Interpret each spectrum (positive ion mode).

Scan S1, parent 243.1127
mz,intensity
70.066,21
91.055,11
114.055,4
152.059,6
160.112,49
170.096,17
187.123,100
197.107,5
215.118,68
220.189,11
Ion formula C14H15N2O2+; adduct and structure open. Eluted at 4.5 min.
Peak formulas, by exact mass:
  215.118: C13H15N2O+ (loss of CO)
  197.107: C13H13N2+ (loss of CH2O2)
  187.123: C12H15N2+ (loss of C2O2)
  170.096: C12H12N+ (loss of C2H3NO2)
  160.112: C11H14N+ (loss of C3HNO2)
  114.055: C5H8NO2+ (loss of C9H7N)
  91.055: C7H7+ (loss of C7H8N2O2)
  70.066: C4H8N+ (loss of C10H7NO2)

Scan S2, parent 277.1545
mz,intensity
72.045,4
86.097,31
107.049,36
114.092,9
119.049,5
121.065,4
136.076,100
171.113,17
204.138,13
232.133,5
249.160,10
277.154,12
Putatively Cyclo(Tyr-Leu) (C15H20N2O3, [M+H]+): CC(C)CC1NC(=O)C(Cc2ccc(O)cc2)NC1=O No standard was run, so an isomer is possible. Eluted at 4.4 min.
Peak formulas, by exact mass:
  277.154: C15H21N2O3+ precursor
  249.160: C14H21N2O2+ (loss of CO)
  232.133: C14H18NO2+ (loss of CH3NO)
  204.138: C13H18NO+ (loss of C2H3NO2)
  171.113: C8H15N2O2+ (loss of C7H6O)
  136.076: C8H10NO+ (loss of C7H11NO2)
  121.065: C8H9O+ (loss of C7H12N2O2)
  119.049: C8H7O+ (loss of C7H14N2O2)
  114.092: C6H12NO+ (loss of C9H9NO2)
  107.049: C7H7O+ (loss of C8H14N2O2)
  86.097: C5H12N+ (loss of C10H9NO3)
  72.045: C3H6NO+

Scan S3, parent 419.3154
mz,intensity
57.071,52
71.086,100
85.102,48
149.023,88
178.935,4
C26H43O4+ fits the precursor and fragments; [M+H]+ of C26H42O4. Structure not assigned. Eluted at 4.3 min.
Peak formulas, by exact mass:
  149.023: C8H5O3+
  85.102: C6H13+
  71.086: C5H11+
  57.071: C4H9+

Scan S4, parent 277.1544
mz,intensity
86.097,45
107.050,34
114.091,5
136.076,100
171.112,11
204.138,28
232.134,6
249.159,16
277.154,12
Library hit: Cyclo(Tyr-Leu); C15H20N2O3; [M+H]+; C(c1ccc(O)cc1)C1NC(=O)C(CC(C)C)NC1=O. No standard was run, so an isomer is possible. Class: Carboxylic acids and derivatives. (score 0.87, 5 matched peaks). Eluted at 4.7 min.
Peak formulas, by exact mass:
  277.154: C15H21N2O3+ precursor
  204.138: C13H18NO+ (loss of C2H3NO2)
  171.112: C8H15N2O2+ (loss of C7H6O)
  136.076: C8H10NO+ (loss of C7H11NO2)
  107.050: C7H7O+ (loss of C8H14N2O2)
  86.097: C5H12N+ (loss of C10H9NO3)

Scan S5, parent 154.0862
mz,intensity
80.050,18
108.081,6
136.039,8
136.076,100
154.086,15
C8H12NO2+; most likely C8H11NO2 as [M+H]+. No structure assigned. Eluted at 4.6 min.
Chance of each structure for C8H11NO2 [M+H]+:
  1-[5-(hydroxymethyl)-1H-pyrrol-2-yl]propan-1-one, CCC(=O)c1ccc(CO)[nH]1: 0.07
  4-(1H-pyrrol-2-yl)butanoic acid, O=C(O)CCCc1ccc[nH]1: 0.04
  something else: 0.89
Peak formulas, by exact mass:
  154.086: C8H12NO2+ precursor
  136.076: C8H10NO+ (loss of H2O)
  108.081: C7H10N+ (loss of CH2O2)
  80.050: C5H6N+ (loss of C3H6O2)

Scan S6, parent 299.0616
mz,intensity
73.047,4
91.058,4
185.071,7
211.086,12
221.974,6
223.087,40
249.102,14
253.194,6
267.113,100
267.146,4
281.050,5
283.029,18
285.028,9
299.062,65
No annotation. Eluted at 4.7 min.

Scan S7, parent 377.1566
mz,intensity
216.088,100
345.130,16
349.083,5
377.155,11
Unassigned. Eluted at 4.4 min.

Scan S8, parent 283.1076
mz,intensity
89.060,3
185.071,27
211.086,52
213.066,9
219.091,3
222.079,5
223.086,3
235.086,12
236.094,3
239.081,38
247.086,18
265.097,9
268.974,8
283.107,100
Ion formula C16H15N2O3+; adduct and structure open. Eluted at 4.4 min.
Peak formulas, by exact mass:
  283.107: C16H15N2O3+ precursor
  265.097: C16H13N2O2+ (loss of H2O)
  247.086: C16H11N2O+ (loss of 2 H2O)
  239.081: C14H11N2O2+ (loss of C2H4O)
  235.086: C15H11N2O+ (loss of CH4O2)
  223.086: C14H11N2O+ (loss of C2H4O2)
  219.091: C15H11N2+ (loss of CH2O2 + H2O)
  213.066: C12H9N2O2+ (loss of C4H6O)
  211.086: C13H11N2O+ (loss of C3H4O2)
  185.071: C11H9N2O+ (loss of C5H6O2)

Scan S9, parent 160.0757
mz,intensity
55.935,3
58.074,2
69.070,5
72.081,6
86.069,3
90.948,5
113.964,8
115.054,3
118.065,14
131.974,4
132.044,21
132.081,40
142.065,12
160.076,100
Ion formula C10H10NO+; adduct and structure open. Eluted at 4.6 min.
Peak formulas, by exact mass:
  160.076: C10H10NO+ precursor
  142.065: C10H8N+ (loss of H2O)
  132.081: C9H10N+ (loss of CO)
  132.044: C8H6NO+ (loss of C2H4)
  118.065: C8H8N+ (loss of C2H2O)
  115.054: C9H7+ (loss of CH3NO)

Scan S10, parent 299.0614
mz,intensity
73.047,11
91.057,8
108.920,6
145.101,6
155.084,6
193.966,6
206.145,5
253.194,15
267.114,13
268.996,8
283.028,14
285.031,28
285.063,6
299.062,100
Unassigned. Eluted at 4.4 min.

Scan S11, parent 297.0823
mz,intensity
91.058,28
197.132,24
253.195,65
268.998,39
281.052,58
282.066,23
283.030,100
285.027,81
No confident match or formula. Eluted at 4.1 min.

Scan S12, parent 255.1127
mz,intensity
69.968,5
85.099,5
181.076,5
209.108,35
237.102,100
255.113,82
C15H15N2O2+; most likely C15H14N2O2 as [M+H]+. No structure assigned. Eluted at 4.7 min.
Peak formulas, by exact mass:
  255.113: C15H15N2O2+ precursor
  237.102: C15H13N2O+ (loss of H2O)
  209.108: C14H13N2+ (loss of CH2O2)
  181.076: C12H9N2+ (loss of C3H6O2)

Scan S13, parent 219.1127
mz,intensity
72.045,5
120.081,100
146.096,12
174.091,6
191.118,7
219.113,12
Ion formula C12H15N2O2+; adduct and structure open. Class: Carboxylic acids and derivatives. Eluted at 4.3 min.
Chance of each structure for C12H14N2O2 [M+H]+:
  Cyclo(L-Phe-Ala), CC1NC(=O)C(Cc2ccccc2)NC1=O: 0.46
  something else: 0.54
Peak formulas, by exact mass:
  219.113: C12H15N2O2+ precursor
  191.118: C11H15N2O+ (loss of CO)
  174.091: C11H12NO+ (loss of CH3NO)
  146.096: C10H12N+ (loss of C2H3NO2)
  120.081: C8H10N+ (loss of C4H5NO2)
  72.045: C3H6NO+ (loss of C9H9NO)

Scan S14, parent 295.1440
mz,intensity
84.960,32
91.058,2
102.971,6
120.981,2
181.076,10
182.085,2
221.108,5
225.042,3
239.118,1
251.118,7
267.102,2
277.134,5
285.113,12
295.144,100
Unknown. Eluted at 4.6 min.

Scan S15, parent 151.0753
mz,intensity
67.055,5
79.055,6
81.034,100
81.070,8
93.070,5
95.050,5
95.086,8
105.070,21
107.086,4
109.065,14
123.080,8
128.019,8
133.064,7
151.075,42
Ion formula C9H11O2+; adduct and structure open. Eluted at 4.4 min.
Peak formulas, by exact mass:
  151.075: C9H11O2+ precursor
  133.064: C9H9O+ (loss of H2O)
  123.080: C8H11O+ (loss of CO)
  109.065: C7H9O+ (loss of C2H2O)
  107.086: C8H11+ (loss of CO2)
  105.070: C8H9+ (loss of CH2O2)
  95.086: C7H11+ (loss of C2O2)
  95.050: C6H7O+ (loss of C3H4O)
  93.070: C7H9+ (loss of C2H2O2)
  81.070: C6H9+ (loss of C3H2O2)
  81.034: C5H5O+ (loss of C4H6O)
  79.055: C6H7+ (loss of C3H4O2)
  67.055: C5H7+ (loss of C4H4O2)

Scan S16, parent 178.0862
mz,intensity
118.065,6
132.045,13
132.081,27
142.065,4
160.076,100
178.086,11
C10H12NO2+; most likely C10H11NO2 as [M+H]+. No structure assigned. Eluted at 4.6 min.
Chance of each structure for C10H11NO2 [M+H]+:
  3-(2-hydroxyethyl)-1,3-dihydroindol-2-one, O=C1Nc2ccccc2C1CCO: 0.09
  3-hydroxy-1,3,4,5-tetrahydro-1-benzazepin-2-one, O=C1Nc2ccccc2CCC1O: 0.08
  3a-Hydroxyfuroindoline, OC12CCOC1Nc1ccccc12: 0.04
  CC1c2ccccc2NC(=O)C1O (in silico): 0.03
  something else: 0.76
Peak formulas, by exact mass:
  178.086: C10H12NO2+ precursor
  160.076: C10H10NO+ (loss of H2O)
  142.065: C10H8N+ (loss of 2 H2O)
  132.081: C9H10N+ (loss of CH2O2)
  132.045: C8H6NO+ (loss of C2H6O)
  118.065: C8H8N+ (loss of C2H4O2)

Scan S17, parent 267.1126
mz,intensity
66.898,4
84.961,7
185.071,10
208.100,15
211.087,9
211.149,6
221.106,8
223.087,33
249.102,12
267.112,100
Ion formula C16H15N2O2+; adduct and structure open. Eluted at 4.3 min.
Peak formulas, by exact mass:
  267.112: C16H15N2O2+ precursor
  249.102: C16H13N2O+ (loss of H2O)
  223.087: C14H11N2O+ (loss of C2H4O)
  211.087: C13H11N2O+ (loss of C3H4O)
  208.100: C14H12N2+•
  185.071: C11H9N2O+ (loss of C5H6O)

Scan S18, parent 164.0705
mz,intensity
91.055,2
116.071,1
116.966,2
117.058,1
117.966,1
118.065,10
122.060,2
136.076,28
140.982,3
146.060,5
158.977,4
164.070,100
Ion formula C9H10NO2+; adduct and structure open. Eluted at 4.4 min.
Peak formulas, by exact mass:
  164.070: C9H10NO2+ precursor
  146.060: C9H8NO+ (loss of H2O)
  136.076: C8H10NO+ (loss of CO)
  122.060: C7H8NO+ (loss of C2H2O)
  118.065: C8H8N+ (loss of CH2O2)
  91.055: C7H7+ (loss of C2H3NO2)

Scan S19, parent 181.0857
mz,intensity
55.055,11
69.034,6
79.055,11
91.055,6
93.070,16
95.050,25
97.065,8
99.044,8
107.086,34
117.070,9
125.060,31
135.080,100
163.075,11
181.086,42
Ion formula C10H13O3+; adduct and structure open. Eluted at 4.1 min.
Peak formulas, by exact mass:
  181.086: C10H13O3+ precursor
  163.075: C10H11O2+ (loss of H2O)
  135.080: C9H11O+ (loss of CH2O2)
  125.060: C7H9O2+ (loss of C3H4O)
  117.070: C9H9+ (loss of CH2O2 + H2O)
  107.086: C8H11+ (loss of C2H2O3)
  99.044: C5H7O2+ (loss of C5H6O)
  97.065: C6H9O+ (loss of C4H4O2)
  95.050: C6H7O+ (loss of C4H6O2)
  93.070: C7H9+ (loss of C3H4O3)
  91.055: C7H7+ (loss of C3H6O3)
  79.055: C6H7+ (loss of C4H6O3)
  69.034: C4H5O+ (loss of C6H8O2)
  55.055: C4H7+ (loss of C6H6O3)

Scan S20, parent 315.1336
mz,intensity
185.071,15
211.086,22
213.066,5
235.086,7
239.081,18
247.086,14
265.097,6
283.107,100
C17H19N2O4+; most likely C17H18N2O4 as [M+H]+. No structure assigned. Class: Harmala alkaloids. Eluted at 4.1 min.
Chance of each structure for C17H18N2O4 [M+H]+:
  COC(CC(=O)c1nccc2c1[nH]c1ccccc12)C(O)CO (in silico): 0.18
  something else: 0.82
Peak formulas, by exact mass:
  283.107: C16H15N2O3+ (loss of CH4O)
  265.097: C16H13N2O2+ (loss of CH6O2)
  247.086: C16H11N2O+ (loss of CH8O3)
  239.081: C14H11N2O2+ (loss of C3H8O2)
  235.086: C15H11N2O+ (loss of C2H8O3)
  213.066: C12H9N2O2+ (loss of C5H10O2)
  211.086: C13H11N2O+ (loss of C4H8O3)
  185.071: C11H9N2O+ (loss of C6H10O3)

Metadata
Sample origin: Bacillus subtilis and Botrytis cinerea
Instrument: Q Exactive HF
This injection: method: native metabolomics, Q Exactive HF; treatment: co-culture
Project: 20220712- Native metabolomics
